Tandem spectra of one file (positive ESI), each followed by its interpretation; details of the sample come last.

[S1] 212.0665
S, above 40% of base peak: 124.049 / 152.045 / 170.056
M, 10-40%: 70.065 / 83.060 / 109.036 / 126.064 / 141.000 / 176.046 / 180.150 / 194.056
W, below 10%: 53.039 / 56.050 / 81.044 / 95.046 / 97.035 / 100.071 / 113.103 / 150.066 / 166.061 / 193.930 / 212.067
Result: Fragments: 194.056 C8H8N3O3+, 176.046 C8H6N3O2+, 170.056 C6H8N3O3+, 152.045 C6H6N3O2+, 83.060 C4H7N2+, 70.065 C4H8N+. Likely formula C8H9N3O4 ([M+H]+, ion C8H10N3O4+). RT 3.3 min.

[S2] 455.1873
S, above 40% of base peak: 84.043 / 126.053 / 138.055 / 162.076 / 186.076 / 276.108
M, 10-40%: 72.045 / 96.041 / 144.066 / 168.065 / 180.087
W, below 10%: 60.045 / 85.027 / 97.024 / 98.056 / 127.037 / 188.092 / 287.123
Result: Fragments: 162.076 C6H12NO4+, 138.055 C7H8NO2+, 84.043 C4H6NO+. (NAG)(MUR)-None, CC(=O)NC1C(OC2C(CO)OC(O)C(N)C2OC(C)C(=O)O)OC(CO)C(O)C1O or a close isomer (C17H30N2O12, [M+H]+). RT 1.1 min.

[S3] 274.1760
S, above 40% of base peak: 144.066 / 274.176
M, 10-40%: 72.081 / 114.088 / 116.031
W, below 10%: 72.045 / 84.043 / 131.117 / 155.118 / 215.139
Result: Fragments: 215.139 C10H19N2O3+, 144.066 C6H10NO3+, 131.117 C6H15N2O+, 84.043 C4H6NO+, 72.081 C4H10N+, 72.045 C3H6NO+. Likely formula C12H23N3O4 ([M+H]+, ion C12H24N3O4+). Class: Carboxylic acids and derivatives. RT 2.6 min.

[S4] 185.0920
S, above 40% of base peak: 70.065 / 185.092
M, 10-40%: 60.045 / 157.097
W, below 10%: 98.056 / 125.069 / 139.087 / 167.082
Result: Main product ions: 157.097 C7H13N2O2+, 70.065 C4H8N+, 60.045 C2H6NO+. The ion is C8H13N2O3+. Class: Carboxylic acids and derivatives. RT 2.1 min.
Structure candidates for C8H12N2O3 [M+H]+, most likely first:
O=C1NC(CO)C(=O)N2CCCC12 (0.47)
something else (0.53)

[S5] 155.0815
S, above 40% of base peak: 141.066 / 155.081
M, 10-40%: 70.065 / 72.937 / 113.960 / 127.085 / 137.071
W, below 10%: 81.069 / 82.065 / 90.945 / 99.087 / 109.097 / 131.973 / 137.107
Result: Fragments: 141.066 C6H9N2O2+, 137.071 C7H9N2O+, 82.065 C5H8N+, 70.065 C4H8N+. Likely formula C7H10N2O2 ([M+H]+, ion C7H11N2O2+). RT 2.7 min.

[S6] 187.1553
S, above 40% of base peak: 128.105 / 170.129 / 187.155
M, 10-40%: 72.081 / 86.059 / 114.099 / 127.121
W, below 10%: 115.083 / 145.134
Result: Fragments: 170.129 C8H16N3O+, 86.059 C4H8NO+, 72.081 C4H10N+. Likely formula C8H18N4O ([M+H]+, ion C8H19N4O+). RT 2.4 min.
Structure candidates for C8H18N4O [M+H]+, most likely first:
C3:0 Agmatine, CCC(=O)NCCCCNC(=N)N (0.38)
CC(=O)CNCCCCNC(=N)N (0.12)
CCC(=O)NC(=N)NCCCCN (in silico) (0.04)
something else (0.46)

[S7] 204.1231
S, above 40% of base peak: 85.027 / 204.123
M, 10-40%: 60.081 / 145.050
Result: Peaks explained: 145.050 C6H9O4+, 85.027 C4H5O2+, 60.081 C3H10N+. The ion is C9H18NO4+. Class: Carboxylic acids and derivatives. RT 1.0 min.

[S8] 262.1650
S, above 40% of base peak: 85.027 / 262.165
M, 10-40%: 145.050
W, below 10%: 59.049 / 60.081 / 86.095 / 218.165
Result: Fragments: 145.050 C6H9O4+, 85.027 C4H5O2+. [M+H]+ of CAR 5:0;O, C12H23NO5 (rule-based lipid annotation). RT 2.8 min.

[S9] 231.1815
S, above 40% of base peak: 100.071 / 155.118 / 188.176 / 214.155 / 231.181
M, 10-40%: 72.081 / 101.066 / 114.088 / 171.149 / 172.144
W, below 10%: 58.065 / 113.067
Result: Fragments: 214.155 C10H20N3O2+, 188.176 C9H22N3O+, 155.118 C8H15N2O+. Likely formula C10H22N4O2 ([M+H]+, ion C10H23N4O2+). RT 1.0 min.
Structure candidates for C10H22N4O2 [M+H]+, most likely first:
CC(=O)NCCCCNCCCNC(N)=O (in silico) (0.09)
CC(=O)NCCCNCCCCNC(N)=O (in silico) (0.05)
something else (0.86)

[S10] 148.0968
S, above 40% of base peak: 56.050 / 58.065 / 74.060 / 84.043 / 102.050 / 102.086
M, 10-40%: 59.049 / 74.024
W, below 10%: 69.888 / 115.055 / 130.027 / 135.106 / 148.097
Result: Fragment formulas: 84.043 C4H6NO+, 58.065 C3H8N+, 56.050 C3H6N+. The ion is C6H14NO3+. RT 1.2 min.

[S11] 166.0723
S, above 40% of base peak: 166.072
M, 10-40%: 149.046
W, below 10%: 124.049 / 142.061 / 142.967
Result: Likely formula C6H7N5O ([M+H]+, ion C6H8N5O+). RT 1.1 min.
Structure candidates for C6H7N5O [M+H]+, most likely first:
7-MeG, Cn1cnc2nc(N)nc(O)c21 (0.27)
1-Methylguanine, Cn1c(N)nc2nc[nH]c2c1=O (0.04)
something else (0.69)

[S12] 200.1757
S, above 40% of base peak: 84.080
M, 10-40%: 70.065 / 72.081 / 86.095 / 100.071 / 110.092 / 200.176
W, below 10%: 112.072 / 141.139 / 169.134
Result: Fragment formulas: 86.095 C5H12N+, 84.080 C5H10N+. The ion is C10H22N3O+. RT 1.7 min.

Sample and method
Organism or sample type: Caenorhabditis elegans
MS platform: Q Exactive HF
Run details: method: positive ion mode; genotype: cest-33 mutant; material: worm body (endo-metabolome)
Study: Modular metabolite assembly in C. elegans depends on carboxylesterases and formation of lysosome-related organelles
